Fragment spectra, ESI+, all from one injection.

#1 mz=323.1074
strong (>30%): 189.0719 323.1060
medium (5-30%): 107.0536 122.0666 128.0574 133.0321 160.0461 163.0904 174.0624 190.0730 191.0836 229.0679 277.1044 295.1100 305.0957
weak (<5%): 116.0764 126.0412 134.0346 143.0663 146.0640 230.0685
C15H19N2O4S+; most likely C15H18N2O4S as [M+H]+. No structure assigned. Estimated probability 0.95. Observed at 37 s.
Fragment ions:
- 107.0536: C4H11OS+
- 133.0321: C5H9O2S+
- 189.0719: C12H13S+
- 191.0836: C7H15N2O2S+
- 229.0679: C14H13OS+
- 295.1100: C14H19N2O3S+
- 305.0957: C15H17N2O3S+
- 323.1060: C15H19N2O4S+ precursor

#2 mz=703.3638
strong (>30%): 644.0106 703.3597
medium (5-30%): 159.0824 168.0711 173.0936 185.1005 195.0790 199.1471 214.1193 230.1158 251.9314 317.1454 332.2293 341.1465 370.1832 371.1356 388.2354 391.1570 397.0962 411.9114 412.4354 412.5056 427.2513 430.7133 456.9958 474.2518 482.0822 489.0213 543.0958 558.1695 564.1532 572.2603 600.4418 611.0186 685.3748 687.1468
No annotation. Observed at 122 s.

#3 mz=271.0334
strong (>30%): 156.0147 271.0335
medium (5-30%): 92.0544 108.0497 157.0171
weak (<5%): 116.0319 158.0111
C9H10N4O2S2, seen as [M+H]+. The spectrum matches sulfamethizole, Cc1nnc(NS(=O)(=O)c2ccc(N)cc2)s1 (MSI level 2). Regioisomers cannot be ruled out by MS2. Observed at 133 s.

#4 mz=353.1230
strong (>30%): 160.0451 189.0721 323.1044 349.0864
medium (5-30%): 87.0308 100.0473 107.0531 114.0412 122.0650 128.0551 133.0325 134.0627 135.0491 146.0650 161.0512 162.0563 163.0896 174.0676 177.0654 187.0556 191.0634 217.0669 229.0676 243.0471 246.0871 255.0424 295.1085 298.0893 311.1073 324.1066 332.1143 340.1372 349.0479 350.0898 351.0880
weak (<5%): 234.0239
Unassigned. Observed at 152 s.

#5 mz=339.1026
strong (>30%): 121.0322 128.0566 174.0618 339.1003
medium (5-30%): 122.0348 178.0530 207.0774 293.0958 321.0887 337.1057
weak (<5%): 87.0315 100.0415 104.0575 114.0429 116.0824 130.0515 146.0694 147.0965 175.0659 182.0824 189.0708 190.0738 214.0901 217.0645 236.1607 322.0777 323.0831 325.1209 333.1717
C15H19N2O5S+; most likely C15H18N2O5S as [M+H]+. No structure assigned. Likely class: Carboxylic acids and derivatives. Estimated probability 0.92. Observed at 160 s.
Fragment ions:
- 121.0322: C4H9O2S+
- 178.0530: C6H12NO3S+
- 189.0708: C7H13N2O2S+
- 207.0774: C10H11N2O3+
- 293.0958: C14H17N2O3S+
- 321.0887: C15H17N2O4S+
- 339.1003: C15H19N2O5S+ precursor
Ranked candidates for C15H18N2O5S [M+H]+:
- CC1(C)SC(CNC(=O)C(=O)c2ccc(O)cc2)NC1C(=O)O (in silico) 12%
- CC1(C)SC(C(C=O)NC(=O)c2ccccc2O)NC1C(=O)O (in silico) 4%
- other 84%

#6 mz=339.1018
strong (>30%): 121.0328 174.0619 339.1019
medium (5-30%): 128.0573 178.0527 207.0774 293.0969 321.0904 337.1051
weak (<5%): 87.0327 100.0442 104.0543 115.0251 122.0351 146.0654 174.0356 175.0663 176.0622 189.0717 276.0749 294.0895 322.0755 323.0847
C15H19N2O5S+; most likely C15H18N2O5S as [M+H]+. No structure assigned. Estimated probability 0.92. Observed at 162 s.
Fragment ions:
- 121.0328: C4H9O2S+
- 178.0527: C6H12NO3S+
- 207.0774: C10H11N2O3+
- 293.0969: C14H17N2O3S+
- 321.0904: C15H17N2O4S+
- 339.1019: C15H19N2O5S+ precursor
Ranked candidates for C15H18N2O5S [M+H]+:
- CC1(C)SC(CNC(=O)C(=O)c2ccc(O)cc2)NC1C(=O)O (in silico) 12%
- CC1(C)SC(C(C=O)NC(=O)c2ccccc2O)NC1C(=O)O (in silico) 4%
- other 84%

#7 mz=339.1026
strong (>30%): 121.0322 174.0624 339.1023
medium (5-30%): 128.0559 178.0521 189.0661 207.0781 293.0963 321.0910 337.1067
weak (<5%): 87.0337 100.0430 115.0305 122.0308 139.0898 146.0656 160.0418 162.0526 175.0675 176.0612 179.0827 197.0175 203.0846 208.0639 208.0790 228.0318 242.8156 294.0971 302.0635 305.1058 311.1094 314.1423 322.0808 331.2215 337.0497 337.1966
C15H19N2O5S+; most likely C15H18N2O5S as [M+H]+. No structure assigned. Estimated probability 0.91. Observed at 163 s.
Fragment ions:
- 121.0322: C4H9O2S+
- 178.0521: C6H12NO3S+
- 179.0827: C9H11N2O2+
- 189.0661: C10H9N2O2+
- 207.0781: C10H11N2O3+
- 293.0963: C14H17N2O3S+
- 321.0910: C15H17N2O4S+
- 339.1023: C15H19N2O5S+ precursor
Ranked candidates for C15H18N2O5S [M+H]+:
- CC1(C)SC(CNC(=O)C(=O)c2ccc(O)cc2)NC1C(=O)O (in silico) 12%
- CC1(C)SC(C(C=O)NC(=O)c2ccccc2O)NC1C(=O)O (in silico) 4%
- other 84%

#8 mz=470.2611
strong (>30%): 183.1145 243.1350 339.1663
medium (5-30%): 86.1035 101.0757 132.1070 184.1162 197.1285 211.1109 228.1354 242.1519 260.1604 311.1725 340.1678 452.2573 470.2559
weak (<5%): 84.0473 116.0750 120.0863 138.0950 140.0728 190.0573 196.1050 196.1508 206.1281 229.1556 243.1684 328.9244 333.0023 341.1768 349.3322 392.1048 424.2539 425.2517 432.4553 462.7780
C21H36N5O7+; most likely C21H35N5O7 as [M+H]+. No structure assigned. Likely class: Polypeptides. Estimated probability 0.96. Observed at 166 s.
Fragment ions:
- 197.1285: C10H17N2O2+
- 211.1109: C15H15O+
- 228.1354: C10H18N3O3+
- 229.1556: C11H21N2O3+
- 243.1350: C11H19N2O4+
- 260.1604: C11H22N3O4+
- 311.1725: C14H23N4O4+
- 339.1663: C15H23N4O5+
- 470.2559: C21H36N5O7+ precursor
Ranked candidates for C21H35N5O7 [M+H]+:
- CC(C)CC(NC(=O)C(CCC(N)=O)NC(=O)C(NC(=O)C1CCC(=O)N1)C(C)C)C(=O)O (in silico) 12%
- CCC(C)C(NC(=O)C(CCC(N)=O)NC(=O)C(NC(=O)C1CCC(=O)N1)C(C)C)C(=O)O (in silico) 7%
- other 81%

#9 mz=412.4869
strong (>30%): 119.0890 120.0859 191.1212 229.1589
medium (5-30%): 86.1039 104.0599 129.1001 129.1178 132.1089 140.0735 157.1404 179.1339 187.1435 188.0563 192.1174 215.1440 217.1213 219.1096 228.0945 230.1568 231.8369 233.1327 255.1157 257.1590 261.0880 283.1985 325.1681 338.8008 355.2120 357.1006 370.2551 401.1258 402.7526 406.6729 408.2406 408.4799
Not annotated. Observed at 168 s.

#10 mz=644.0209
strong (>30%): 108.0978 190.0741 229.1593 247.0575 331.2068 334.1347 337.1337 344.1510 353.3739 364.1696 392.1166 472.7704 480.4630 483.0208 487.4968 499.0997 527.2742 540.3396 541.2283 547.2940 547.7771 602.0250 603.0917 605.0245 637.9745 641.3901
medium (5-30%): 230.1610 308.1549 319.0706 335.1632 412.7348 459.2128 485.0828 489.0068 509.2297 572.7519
Unknown. Observed at 191 s.

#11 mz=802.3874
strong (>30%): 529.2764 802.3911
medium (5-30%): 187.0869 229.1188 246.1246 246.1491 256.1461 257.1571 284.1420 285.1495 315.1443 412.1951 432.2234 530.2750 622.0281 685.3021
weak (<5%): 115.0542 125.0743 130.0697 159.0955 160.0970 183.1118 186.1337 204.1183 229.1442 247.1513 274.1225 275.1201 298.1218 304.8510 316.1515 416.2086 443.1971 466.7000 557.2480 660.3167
C40H52N9O9+; most likely C40H51N9O9 as [M+H]+. No structure assigned. Estimated probability 0.92. Observed at 209 s.
Fragment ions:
- 115.0542: C9H7+
- 160.0970: C7H14NO3+
- 187.0869: C11H11N2O+
- 246.1246: C13H16N3O2+
- 246.1491: C15H20NO2+
- 257.1571: C6H21N6O5+
- 285.1495: C18H21O3+
- 685.3021: C36H41N6O8+
- 802.3911: C40H52N9O9+ precursor

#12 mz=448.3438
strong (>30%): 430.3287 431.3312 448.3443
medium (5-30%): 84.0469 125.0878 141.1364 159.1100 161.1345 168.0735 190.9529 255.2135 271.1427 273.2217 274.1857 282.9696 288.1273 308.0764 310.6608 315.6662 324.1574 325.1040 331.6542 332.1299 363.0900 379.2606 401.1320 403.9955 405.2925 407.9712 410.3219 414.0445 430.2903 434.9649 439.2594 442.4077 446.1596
Composition C27H46NO4+; not identified further. Likely class: Steroids and steroid derivatives. Estimated probability 0.95. Observed at 220 s.
Fragment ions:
- 273.2217: C19H29O+
- 430.3287: C27H44NO3+
- 448.3443: C27H46NO4+ precursor

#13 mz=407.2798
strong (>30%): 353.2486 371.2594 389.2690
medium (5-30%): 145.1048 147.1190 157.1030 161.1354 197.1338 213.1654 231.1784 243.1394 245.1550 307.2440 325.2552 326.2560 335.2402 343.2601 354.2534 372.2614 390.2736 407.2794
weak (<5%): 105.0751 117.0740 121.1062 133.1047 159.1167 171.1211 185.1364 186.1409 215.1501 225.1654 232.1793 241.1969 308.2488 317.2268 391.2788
Tentative: 3-alpha-7-beta-12-keto (C24H38O5, [M+H]+), CC(CCC(=O)O)C1CCC2C3C(O)CC4CC(O)CCC4(C)C3CC(=O)C12C, or a close isomer. Observed at 226 s.
Fragment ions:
- 159.1167: C12H15+
- 197.1338: C15H17+
- 213.1654: C16H21+
- 245.1550: C16H21O2+
- 307.2440: C23H31+
- 317.2268: C24H29+
- 325.2552: C23H33O+
- 353.2486: C24H33O2+
- 371.2594: C24H35O3+
- 389.2690: C24H37O4+
- 407.2794: C24H39O5+ precursor

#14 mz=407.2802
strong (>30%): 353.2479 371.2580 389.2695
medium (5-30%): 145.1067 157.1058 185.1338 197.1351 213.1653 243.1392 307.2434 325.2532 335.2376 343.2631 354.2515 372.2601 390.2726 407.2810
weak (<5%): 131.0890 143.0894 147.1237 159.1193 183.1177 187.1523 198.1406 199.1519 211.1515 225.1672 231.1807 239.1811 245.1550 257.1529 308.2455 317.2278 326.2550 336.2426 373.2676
[M+H]+ of C24H38O5. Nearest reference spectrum 3-alpha-7-beta-12-keto, CC(CCC(=O)O)C1CCC2C3C(O)CC4CC(O)CCC4(C)C3CC(=O)C12C; the fit is partial, so an isomer is as likely. Observed at 227 s.
Fragment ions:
- 183.1177: C14H15+
- 185.1338: C14H17+
- 213.1653: C16H21+
- 245.1550: C16H21O2+
- 307.2434: C23H31+
- 317.2278: C24H29+
- 325.2532: C23H33O+
- 335.2376: C24H31O+
- 343.2631: C23H35O2+
- 353.2479: C24H33O2+
- 371.2580: C24H35O3+
- 389.2695: C24H37O4+
- 407.2810: C24H39O5+ precursor

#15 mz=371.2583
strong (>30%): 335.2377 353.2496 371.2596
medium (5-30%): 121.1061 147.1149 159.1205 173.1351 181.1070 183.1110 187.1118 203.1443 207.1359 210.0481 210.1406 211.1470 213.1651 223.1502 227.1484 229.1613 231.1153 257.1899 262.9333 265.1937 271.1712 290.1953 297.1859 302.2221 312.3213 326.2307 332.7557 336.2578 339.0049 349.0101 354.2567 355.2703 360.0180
Composition C24H35O3+; not identified further. Estimated probability 0.96. Observed at 234 s.
Fragment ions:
- 187.1118: C13H15O+
- 203.1443: C14H19O+
- 211.1470: C16H19+
- 213.1651: C16H21+
- 257.1899: C18H25O+
- 265.1937: C20H25+
- 271.1712: C18H23O2+
- 297.1859: C20H25O2+
- 335.2377: C24H31O+
- 353.2496: C24H33O2+
- 371.2596: C24H35O3+ precursor

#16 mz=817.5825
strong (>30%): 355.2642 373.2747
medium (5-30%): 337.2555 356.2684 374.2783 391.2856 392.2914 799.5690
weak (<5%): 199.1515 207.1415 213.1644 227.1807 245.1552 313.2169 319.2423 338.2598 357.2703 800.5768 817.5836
Composition C48H81O10+; not identified further. Likely class: Steroids and steroid derivatives. Estimated probability 1.00. Observed at 235 s.
Fragment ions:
- 337.2555: C24H33O+
- 355.2642: C24H35O2+
- 373.2747: C24H37O3+
- 391.2856: C24H39O4+
- 799.5690: C48H79O9+
- 817.5836: C48H81O10+ precursor
Ranked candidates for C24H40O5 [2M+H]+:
- cholic acid, CC(CCC(=O)O)C1CCC2C3C(O)CC4CC(O)CCC4(C)C3CC(O)C12C 30%
- other 70%

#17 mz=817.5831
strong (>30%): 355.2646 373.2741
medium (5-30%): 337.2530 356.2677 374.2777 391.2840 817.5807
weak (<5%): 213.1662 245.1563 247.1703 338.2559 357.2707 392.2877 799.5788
Composition C48H81O10+; not identified further. Estimated probability 1.00. Observed at 236 s.
Fragment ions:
- 337.2530: C24H33O+
- 355.2646: C24H35O2+
- 373.2741: C24H37O3+
- 391.2840: C24H39O4+
- 817.5807: C48H81O10+ precursor
Ranked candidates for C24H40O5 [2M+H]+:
- cholic acid, CC(CCC(=O)O)C1CCC2C3C(O)CC4CC(O)CCC4(C)C3CC(O)C12C 30%
- other 70%

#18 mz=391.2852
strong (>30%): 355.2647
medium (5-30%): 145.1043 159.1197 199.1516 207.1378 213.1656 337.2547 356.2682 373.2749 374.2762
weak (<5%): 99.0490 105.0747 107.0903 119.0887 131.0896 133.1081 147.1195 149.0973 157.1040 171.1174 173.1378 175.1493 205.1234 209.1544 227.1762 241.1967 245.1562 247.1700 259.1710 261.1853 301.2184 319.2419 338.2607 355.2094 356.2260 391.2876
Composition C24H39O4+; not identified further. Likely class: Steroids and steroid derivatives. Estimated probability 1.00. Observed at 237 s.
Fragment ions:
- 207.1378: C13H19O2+
- 213.1656: C16H21+
- 241.1967: C18H25+
- 319.2419: C24H31+
- 337.2547: C24H33O+
- 355.2647: C24H35O2+
- 373.2749: C24H37O3+
- 391.2876: C24H39O4+ precursor

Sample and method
Source: Homo sapiens
Instrument: impact
Material: feces
Extract: ethanol-water (9:1)
Method: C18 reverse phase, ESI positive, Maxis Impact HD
Time: day 18
Clinical group: healthy
Project: Malawi Legume Study
